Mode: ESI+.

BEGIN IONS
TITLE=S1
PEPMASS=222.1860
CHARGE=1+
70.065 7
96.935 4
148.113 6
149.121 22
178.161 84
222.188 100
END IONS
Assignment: Unknown. Retention 248 s.

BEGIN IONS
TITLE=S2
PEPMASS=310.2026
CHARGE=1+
103.054 6 C8H7+
105.070 7 C8H9+
120.081 41 C8H10N+
132.081 6 C9H10N+
174.128 85 C12H16N+
220.133 100 C13H18NO2+ (C4H10O2 lost)
END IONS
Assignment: C17H28NO4+; most likely C17H27NO4 as [M+H]+. No structure assigned. Likely class: Carboxylic acids and derivatives. (p = 0.92). Retention 280 s.

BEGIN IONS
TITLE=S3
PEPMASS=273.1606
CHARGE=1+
79.054 11 C6H7+
103.054 32 C8H7+
107.049 22 C7H7O+
110.084 5
125.107 100 C7H13N2+
131.049 10 C9H7O+
154.073 4
273.163 47 precursor
END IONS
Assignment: C16H21N2O2+; most likely C16H20N2O2 as [M+H]+. No structure assigned. (p = 0.76). Retention 275 s.

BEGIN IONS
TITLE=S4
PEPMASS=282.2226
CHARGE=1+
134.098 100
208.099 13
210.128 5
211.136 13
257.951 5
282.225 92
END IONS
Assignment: No annotation. Retention 292 s.

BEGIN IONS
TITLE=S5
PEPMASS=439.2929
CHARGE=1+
70.065 51 C4H8N+
84.081 5 C5H10N+
140.143 24 C9H18N+
169.134 4 C9H17N2O+
181.134 36 C10H17N2O+
197.165 46 C11H21N2O+
209.129 7 C11H17N2O2+
215.139 100 C10H19N2O3+
225.160 33 C12H21N2O2+
326.208 27
END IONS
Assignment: C22H39N4O5+; most likely C22H38N4O5 as [M+H]+. No structure assigned. Likely class: Carboxylic acids and derivatives. (p = 0.94). Retention 264 s.

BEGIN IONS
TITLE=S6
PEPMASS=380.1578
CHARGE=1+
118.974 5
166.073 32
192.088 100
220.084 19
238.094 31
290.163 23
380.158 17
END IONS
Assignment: Unassigned. Retention 230 s.

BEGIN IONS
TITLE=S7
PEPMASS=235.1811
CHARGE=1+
55.934 4
57.070 11 C4H9+
68.049 4 C4H6N+
82.065 4 C5H8N+
95.085 2 C7H11+
123.091 6 C7H11N2+
125.107 21 C7H13N2+
163.087 8 C9H11N2O+ (C5H12 lost)
163.123 22 C10H15N2+ (C4H8O lost)
179.106 2
191.118 9 C11H15N2O+ (C3H8 lost)
193.134 5 C11H17N2O+ (C3H6 lost)
235.181 100 precursor
END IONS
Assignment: The ion is C14H23N2O+. (p = 0.93). Retention 251 s.

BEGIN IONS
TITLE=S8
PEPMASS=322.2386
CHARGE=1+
91.054 100 C7H7+
214.181 7
230.176 20 C12H24NO3+ (C7H8 lost)
322.239 24 precursor
END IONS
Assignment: The ion is C19H32NO3+. (p = 1.00). Retention 235 s.

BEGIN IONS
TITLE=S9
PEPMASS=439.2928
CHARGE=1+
70.065 43 C4H8N+
84.081 9 C5H10N+
140.143 58 C9H18N+
181.134 19 C10H17N2O+
197.165 50 C11H21N2O+
209.129 6 C11H17N2O2+
215.140 100 C10H19N2O3+
225.161 38 C12H21N2O2+
326.208 20 C16H28N3O4+
439.292 6 precursor
END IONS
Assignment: C22H39N4O5+; most likely C22H38N4O5 as [M+H]+. No structure assigned. Likely class: Carboxylic acids and derivatives. (p = 0.94). Retention 285 s.

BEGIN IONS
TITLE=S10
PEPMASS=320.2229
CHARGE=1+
91.054 100 C7H7+
121.101 10 C9H13+
167.107 7 C10H15O2+
185.118 7 C10H17O3+
228.161 23
320.224 18 precursor
END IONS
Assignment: The ion is C19H30NO3+. (p = 1.00). Retention 245 s.

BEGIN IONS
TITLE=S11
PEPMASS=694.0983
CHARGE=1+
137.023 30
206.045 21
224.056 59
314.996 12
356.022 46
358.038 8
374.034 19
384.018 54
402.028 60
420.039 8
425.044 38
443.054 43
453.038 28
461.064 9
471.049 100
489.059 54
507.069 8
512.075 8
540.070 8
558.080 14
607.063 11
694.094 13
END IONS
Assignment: Not annotated. Retention 285 s.

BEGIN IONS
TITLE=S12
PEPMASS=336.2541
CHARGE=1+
91.054 100 C7H7+
244.191 19 C13H26NO3+ (C7H8 lost)
336.255 30 precursor
END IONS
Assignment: The ion is C20H34NO3+. (p = 1.00). Retention 265 s.

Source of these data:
Source: Escherichia coli
Acquired on: Orbitrap ID-X
Study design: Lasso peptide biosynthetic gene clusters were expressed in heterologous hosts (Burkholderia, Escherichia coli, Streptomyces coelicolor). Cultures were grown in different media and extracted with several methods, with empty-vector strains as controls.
Sample metadata: method: Orbitrap ID-X LC-MS/MS; extract: butanol; genotype: empty vector control
Data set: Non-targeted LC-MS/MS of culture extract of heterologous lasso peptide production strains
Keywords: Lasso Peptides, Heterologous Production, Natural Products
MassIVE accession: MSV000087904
